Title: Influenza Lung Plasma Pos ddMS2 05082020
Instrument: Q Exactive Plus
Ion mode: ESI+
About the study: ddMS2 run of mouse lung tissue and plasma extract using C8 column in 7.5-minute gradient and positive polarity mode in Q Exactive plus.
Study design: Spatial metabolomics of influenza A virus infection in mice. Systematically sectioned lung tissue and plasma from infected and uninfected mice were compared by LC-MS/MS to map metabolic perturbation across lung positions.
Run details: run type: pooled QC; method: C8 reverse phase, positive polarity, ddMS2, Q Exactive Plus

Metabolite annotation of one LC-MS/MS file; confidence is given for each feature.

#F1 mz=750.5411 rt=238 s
peaks = {55.0552: (14, "C4H7+"), 57.0346: (7, "C3H5O+"), 57.0708: (7, "C4H9+"), 67.0551: (48, "C5H7+"), 69.0707: (15, "C5H9+"), 79.0550: (38, "C6H7+"), 81.0707: (41, "C6H9+"), 83.0862: (8, "C6H11+"), 91.0549: (46, "C7H7+"), 93.0706: (34, "C7H9+"), 95.0497: (7, "C6H7O+"), 95.0862: (34, "C7H11+"), 97.0655: (7, "C6H9O+"), 105.0706: (24, "C8H9+"), 107.0862: (16, "C8H11+"), 109.1016: (9, "C8H13+"), 117.0704: (11, "C9H9+"), 119.0860: (18, "C9H11+"), 121.1016: (12, "C9H13+"), 131.0862: (12, "C10H11+"), 133.1017: (10, "C10H13+"), 135.1176: (6, "C10H15+"), 266.2842: 9, 361.2745: (53, "C23H37O3+"), 364.2620: (25, "C18H39NO4P+"), 387.2901: (100, "C25H39O3+"), 390.2776: (19, "C20H41NO4P+"), 609.5267: (9, "C41H69O3+")}
Annotation?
Composition C43H77NO7P+; not identified further. Likely class: Glycerophospholipids. Confidence 0.96.

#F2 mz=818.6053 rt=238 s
peaks = {60.0816: (5, "C3H10N+"), 71.0737: 4, 86.0972: (32, "C5H12N+"), 98.9849: 3, 104.1077: 3, 125.0004: (22, "C2H6O4P+"), 184.0739: (100, "C5H15NO4P+"), 185.0772: 5, 186.0782: 2}
Best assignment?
ether phosphatidylcholine; PC O-40:7; C48H84NO7P; [M+H]+.

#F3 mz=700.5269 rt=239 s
peaks = {55.0552: (16, "C4H7+"), 57.0345: (5, "C3H5O+"), 57.0709: (8, "C4H9+"), 67.0551: (32, "C5H7+"), 69.0344: (4, "C4H5O+"), 69.0708: (20, "C5H9+"), 71.0864: 4, 79.0551: (11, "C6H7+"), 81.0707: (35, "C6H9+"), 83.0864: (13, "C6H11+"), 91.0551: (8, "C7H7+"), 93.0707: (12, "C7H9+"), 95.0862: (25, "C7H11+"), 97.0654: (6, "C6H9O+"), 97.1017: (6, "C7H13+"), 105.0705: (7, "C8H9+"), 107.0861: (6, "C8H11+"), 109.1020: (13, "C8H13+"), 121.1017: (6, "C9H13+"), 123.1174: (4, "C9H15+"), 135.1176: 4, 266.2852: (10, "C18H36N+"), 279.2685: 5, 311.2583: 6, 313.2744: (7, "C19H37O3+"), 337.2745: (100, "C21H37O3+"), 364.2616: (24, "C22H36O4+•"), 559.5078: 7}
Which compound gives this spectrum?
C39H75NO7P+; most likely C39H74NO7P as [M+H]+. No structure assigned. Likely class: Glycerophospholipids. Confidence 0.99.

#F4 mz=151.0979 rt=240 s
peaks = {56.0505: (6, "C3H6N+ (loss of C4H5N3)"), 67.0301: (7, "C3H3N2+ (loss of C4H8N2)"), 67.0550: (7, "C5H7+ (loss of C2H4N4)"), 68.0503: (15, "C4H6N+ (loss of C3H5N3)"), 69.0457: (18, "C3H5N2+ (loss of C4H6N2)"), 79.0550: 4, 81.0458: (4, "C4H5N2+ (loss of C3H6N2)"), 81.0707: 9, 82.0661: (6, "C5H8N+ (loss of C2H3N3)"), 83.0612: (10, "C4H7N2+ (loss of C3H4N2)"), 84.0564: (4, "C3H6N3+ (loss of C4H5N)"), 91.0549: 4, 93.0455: (5, "C5H5N2+ (loss of C2H6N2)"), 95.0505: 6, 95.0863: 9, 96.0565: (6, "C4H6N3+ (loss of C3H5N)"), 108.0566: (4, "C5H6N3+ (loss of C2H5N)"), 109.0648: 7, 109.0767: (15, "C6H9N2+ (loss of CH2N2)"), 110.0719: (48, "C5H8N3+ (loss of C2H3N)"), 111.0798: 86, 121.0638: 7, 123.0813: 4, 123.0923: 6, 124.0875: (16, "C6H10N3+ (loss of HCN)"), 133.0768: 4, 134.0718: (18, "C7H8N3+ (loss of NH3)"), 151.0983: (100, "C7H11N4+ (precursor)")}
Identity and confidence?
Composition C7H11N4+; not identified further. Confidence 0.99.

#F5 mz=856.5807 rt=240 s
peaks = {60.0816: (4, "C3H10N+"), 65.0395: 4, 67.0551: (20, "C5H7+"), 69.0707: (7, "C5H9+"), 71.0738: 23, 71.0864: (9, "C5H11+"), 79.0551: (14, "C6H7+"), 81.0707: (14, "C6H9+"), 86.0972: (100, "C5H12N+"), 91.0550: (24, "C7H7+"), 93.0706: (12, "C7H9+"), 95.0500: 4, 95.0862: (13, "C7H11+"), 97.1018: (4, "C7H13+"), 104.1078: (4, "C5H14NO+"), 105.0706: (9, "C8H9+"), 117.0705: (8, "C9H9+"), 119.0862: (6, "C9H11+"), 125.0005: 14, 129.0698: (4, "C10H9+"), 131.0863: (7, "C10H11+"), 146.9823: (62, "C2H5NaO4P+"), 184.0739: 43, 651.5387: 5, 673.5174: 76, 797.5115: (50, "C45H75NaO8P+ (loss of C3H9N)"), 837.0602: 4, 856.5831: (40, "C48H84NNaO8P+ (precursor)")}
Best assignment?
C48H84NNaO8P+; most likely C48H84NO8P as [M+Na]+. No structure assigned. Confidence 0.92.

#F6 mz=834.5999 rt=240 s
peaks = {60.0817: (6, "C3H10N+"), 71.0738: 3, 86.0972: (30, "C5H12N+"), 98.9849: 3, 104.1076: 2, 125.0003: (21, "C2H6O4P+"), 184.0739: (100, "C5H15NO4P+")}
Which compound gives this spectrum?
Fragments are those of a phosphatidylcholine. Mass fits PC 40:6, C48H84NO8P, as [M+H]+.

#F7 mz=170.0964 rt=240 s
peaks = {59.0612: 1, 60.0454: 1, 65.0395: 1, 83.0611: 1, 92.0502: (15, "C6H6N+ (loss of C6H6)"), 93.0580: (21, "C6H7N+•"), 98.0719: 1, 124.0877: 1, 133.0768: 1, 153.0701: (1, "C12H9+ (loss of NH3)"), 170.0969: (100, "C12H12N+ (precursor)")}
What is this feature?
Composition C12H12N+; not identified further. Likely class: Benzene and substituted derivatives. Confidence 1.00.

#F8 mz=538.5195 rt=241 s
peaks = {55.0551: 2, 56.0504: 3, 57.0709: (4, "C4H9+"), 67.0551: 3, 69.0707: 3, 70.0658: 2, 79.0552: 4, 81.0710: 3, 82.0659: (15, "C5H8N+"), 95.0863: 4, 96.0814: 3, 134.0700: 2, 252.2686: 8, 264.2690: (100, "C18H34N+"), 264.2978: 3, 282.2795: 11, 472.4429: 2, 502.5057: 4, 520.5096: (15, "C34H66NO2+ (loss of H2O)")}
Best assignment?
Head-group and chain ions give ceramide: Cer 18:1;O2/16:0, C34H67NO3, [M+H]+.

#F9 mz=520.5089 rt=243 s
peaks = {55.0551: 2, 56.0504: 4, 57.0708: 2, 67.0551: (5, "C5H7+"), 69.0706: 2, 79.0551: 4, 81.0706: 4, 82.0659: (17, "C5H8N+"), 83.0862: 2, 93.0705: 3, 95.0862: 4, 96.0815: 3, 252.2690: (8, "C17H34N+"), 264.2691: (100, "C18H34N+"), 282.2796: (10, "C18H36NO+"), 502.4992: 3, 520.5107: (10, "C34H66NO2+ (precursor)")}
Identity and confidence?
Composition C34H66NO2+; not identified further. Likely class: Sphingolipids. Confidence 1.00.

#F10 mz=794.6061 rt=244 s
peaks = {57.0708: 3, 60.0817: (7, "C3H10N+"), 67.0550: 4, 71.0738: 3, 71.0864: 2, 79.0551: 2, 81.0707: 3, 86.0972: (30, "C5H12N+"), 91.0549: (4, "C7H7+"), 93.0706: 2, 95.0863: 3, 98.9848: 3, 104.1077: 2, 125.0003: (19, "C2H6O4P+"), 184.0739: (100, "C5H15NO4P+"), 653.5508: (13, "C36H78O7P+")}
What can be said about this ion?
ether phosphatidylcholine; PC O-38:5; C46H84NO7P; [M+H]+.

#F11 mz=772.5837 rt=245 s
peaks = {60.0817: (6, "C3H10N+"), 71.0737: 3, 86.0972: (28, "C5H12N+"), 98.9849: 3, 125.0003: (18, "C2H6O4P+"), 184.0739: (100, "C5H15NO4P+"), 195.0031: 2}
What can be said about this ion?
Composition C43H83NO8P+; not identified further. Likely class: Glycerophospholipids. Confidence 0.99.

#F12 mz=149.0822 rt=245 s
peaks = {66.0345: (4, "C4H4N+ (loss of C3H5N3)"), 67.0299: (66, "C3H3N2+ (loss of C4H6N2)"), 68.0503: (5, "C4H6N+ (loss of C3H3N3)"), 81.0453: (10, "C4H5N2+ (loss of C3H4N2)"), 107.0607: (10, "C6H7N2+ (loss of CH2N2)"), 108.0568: (16, "C5H6N3+ (loss of C2H3N)"), 108.0690: (23, "C6H8N2+•"), 121.0291: 7, 122.0718: (17, "C6H8N3+ (loss of HCN)"), 140.0818: 5, 149.0822: (100, "C7H9N4+ (precursor)")}
What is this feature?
Composition C7H9N4+; not identified further. Confidence 1.00.

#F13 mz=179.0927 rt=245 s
peaks = {56.0141: (14, "C2H2NO+"), 68.0503: (7, "C4H6N+"), 69.0456: (6, "C3H5N2+"), 83.0613: 4, 95.0610: (25, "C5H7N2+ (loss of C3H4N2O)"), 95.0860: 3, 96.0564: (6, "C4H6N3+ (loss of C4H5NO)"), 97.0404: (12, "C4H5N2O+ (loss of C4H6N2)"), 110.0715: (7, "C5H8N3+ (loss of C3H3NO)"), 120.0559: (5, "C6H6N3+ (loss of C2H5NO)"), 122.0719: 3, 124.0875: 4, 125.0156: 14, 137.0826: (100, "C6H9N4+ (loss of C2H2O)"), 138.0670: (4, "C6H8N3O+ (loss of C2H3N)"), 155.9748: 2, 161.0832: 3, 164.0408: 3, 179.0934: (32, "C8H11N4O+ (precursor)")}
What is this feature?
Composition C8H11N4O+; not identified further. Likely class: Azoles. Confidence 1.00.

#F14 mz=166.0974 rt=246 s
peaks = {83.0611: (9, "C4H7N2+ (loss of C4H5NO)"), 84.0452: (9, "C4H6NO+ (loss of C4H6N2)"), 107.0609: (7, "C6H7N2+ (loss of C2H5NO)"), 120.0814: 17, 124.0874: (100, "C6H10N3+ (loss of C2H2O)"), 125.0722: (7, "C6H9N2O+ (loss of C2H3N)"), 125.0818: 6, 142.9676: 2, 148.0874: 3, 149.0715: 3, 166.0980: (43, "C8H12N3O+ (precursor)")}
What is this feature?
C8H12N3O+; most likely C8H11N3O as [M+H]+. No structure assigned. Confidence 0.85.

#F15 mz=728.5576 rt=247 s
peaks = {55.0552: (39, "C4H7+"), 57.0344: (11, "C3H5O+"), 57.0708: (59, "C4H9+"), 67.0551: (59, "C5H7+"), 69.0707: (53, "C5H9+"), 71.0738: 15, 71.0863: (36, "C5H11+"), 79.0551: (16, "C6H7+"), 81.0707: (57, "C6H9+"), 83.0863: (25, "C6H11+"), 85.1019: (13, "C6H13+"), 86.0972: (85, "C5H12N+"), 93.0708: (26, "C7H9+"), 95.0862: (61, "C7H11+"), 97.1018: (18, "C7H13+"), 107.0863: (14, "C8H11+"), 109.1016: (29, "C8H13+"), 121.1017: (13, "C9H13+"), 146.9823: 95, 184.0737: (33, "C5H15NO4P+"), 337.2742: 42, 339.2899: (100, "C21H39O3+"), 364.2604: 12, 365.3041: 34, 390.2781: (22, "C20H41NO4P+"), 545.4509: 34, 587.5424: (26, "C39H71O3+"), 669.4404: 37}
What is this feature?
Composition C41H79NO7P+; not identified further. Confidence 0.92.

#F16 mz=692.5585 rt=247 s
peaks = {57.0708: (4, "C4H9+"), 60.0817: (6, "C3H10N+"), 71.0738: 3, 81.0707: 3, 86.0972: (30, "C5H12N+"), 125.0004: (21, "C2H6O4P+"), 184.0739: (100, "C5H15NO4P+"), 551.5048: (11, "C35H67O4+"), 692.5612: (2, "C38H79NO7P+ (precursor)")}
What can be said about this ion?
ether phosphatidylcholine; PC O-30:0; C38H78NO7P; [M+H]+. Sum composition; the individual chains are not resolved.

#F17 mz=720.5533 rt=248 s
peaks = {60.0817: (6, "C3H10N+"), 71.0738: 3, 86.0972: (28, "C5H12N+"), 98.9849: 3, 125.0003: (19, "C2H6O4P+"), 184.0739: (100, "C5H15NO4P+"), 720.5582: (2, "C39H79NO8P+ (precursor)")}
What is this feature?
PC 31:0, C39H78NO8P, [M+H]+; phosphatidylcholine by its class-specific fragments.

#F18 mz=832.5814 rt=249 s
peaks = {60.0816: (4, "C3H10N+"), 67.0551: (18, "C5H7+"), 69.0708: (6, "C5H9+"), 71.0737: 21, 71.0864: (11, "C5H11+"), 79.0550: (10, "C6H7+"), 81.0706: (15, "C6H9+"), 83.0862: (4, "C6H11+"), 85.1020: (4, "C6H13+"), 86.0971: (100, "C5H12N+"), 91.0549: (20, "C7H7+"), 93.0708: (8, "C7H9+"), 95.0862: (15, "C7H11+"), 97.1017: 3, 105.0705: (11, "C8H9+"), 107.0859: 3, 109.1018: (8, "C8H13+"), 117.0703: 4, 119.0861: (6, "C9H11+"), 125.0004: 15, 133.1020: 3, 146.9822: (73, "C2H5NaO4P+"), 184.0739: 62, 489.2380: 3, 627.5323: 5, 649.5175: 68, 773.5104: 42, 832.5826: (35, "C46H84NNaO8P+ (precursor)")}
Annotation?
Tentative composition C46H84NNaO8P+. Likely class: Glycerophospholipids. Confidence 0.57.

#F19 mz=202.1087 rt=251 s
peaks = {54.0347: 3, 67.0301: 4, 68.0504: (6, "C4H6N+"), 79.0299: (13, "C4H3N2+"), 93.0455: (25, "C5H5N2+"), 95.0609: (5, "C5H7N2+"), 96.0447: 5, 96.0624: 3, 111.0564: 4, 112.0383: 3, 119.0611: 3, 120.0563: (38, "C6H6N3+ (loss of C4H6N2)"), 121.0641: 9, 132.0563: (5, "C7H6N3+ (loss of C3H6N2)"), 134.0720: (8, "C7H8N3+ (loss of C3H4N2)"), 134.1123: 3, 161.0826: (100, "C8H9N4+ (loss of C2H3N)"), 162.0907: 5, 175.0980: 3, 176.8367: 3, 179.0931: 19, 202.1098: (37, "C10H12N5+ (precursor)")}
Best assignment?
Composition C10H12N5+; not identified further. Confidence 0.99.

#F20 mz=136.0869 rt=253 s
peaks = {54.0347: (6, "C3H4N+ (loss of C4H6N2)"), 56.0505: (2, "C3H6N+ (loss of C4H4N2)"), 68.0503: (12, "C4H6N+ (loss of C3H4N2)"), 81.0453: (2, "C4H5N2+ (loss of C3H5N)"), 82.9459: 2, 83.0612: (2, "C4H7N2+ (loss of C3H3N)"), 91.0548: 7, 93.0454: (3, "C5H5N2+ (loss of C2H5N)"), 94.0659: (2, "C6H8N+ (loss of CH2N2)"), 95.0611: (28, "C5H7N2+ (loss of C2H3N)"), 96.0688: 23, 108.0567: (3, "C5H6N3+ (loss of C2H4)"), 108.0813: 2, 109.0112: 6, 109.0767: (34, "C6H9N2+ (loss of HCN)"), 119.0354: 3, 119.0609: (4, "C7H7N2+ (loss of NH3)"), 136.0873: (100, "C7H10N3+ (precursor)")}
Identity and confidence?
Composition C7H10N3+; not identified further. Confidence 1.00.

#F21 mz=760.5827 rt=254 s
peaks = {60.0817: (6, "C3H10N+"), 71.0738: 3, 86.0971: (31, "C5H12N+"), 98.9848: 3, 104.1076: 2, 125.0003: (21, "C2H6O4P+"), 184.0739: (100, "C5H15NO4P+")}
What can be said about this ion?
Fragments are those of a phosphatidylcholine. Mass fits PC 34:1, C42H82NO8P, as [M+H]+. Sum composition; the individual chains are not resolved.

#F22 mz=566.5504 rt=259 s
peaks = {56.0504: (4, "C3H6N+"), 57.0710: (5, "C4H9+"), 67.0552: (4, "C5H7+"), 78.9708: 4, 82.0660: (20, "C5H8N+"), 93.0702: (4, "C7H9+"), 95.0863: (5, "C7H11+"), 96.0810: (4, "C6H10N+"), 119.0166: 4, 252.2696: (8, "C17H34N+"), 264.2691: (100, "C18H34N+"), 282.2808: (13, "C18H36NO+"), 304.8218: 4, 548.5380: 14}
What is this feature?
Head-group and chain ions give ceramide: Cer 18:1;O2/18:0, C36H71NO3, [M+H]+.
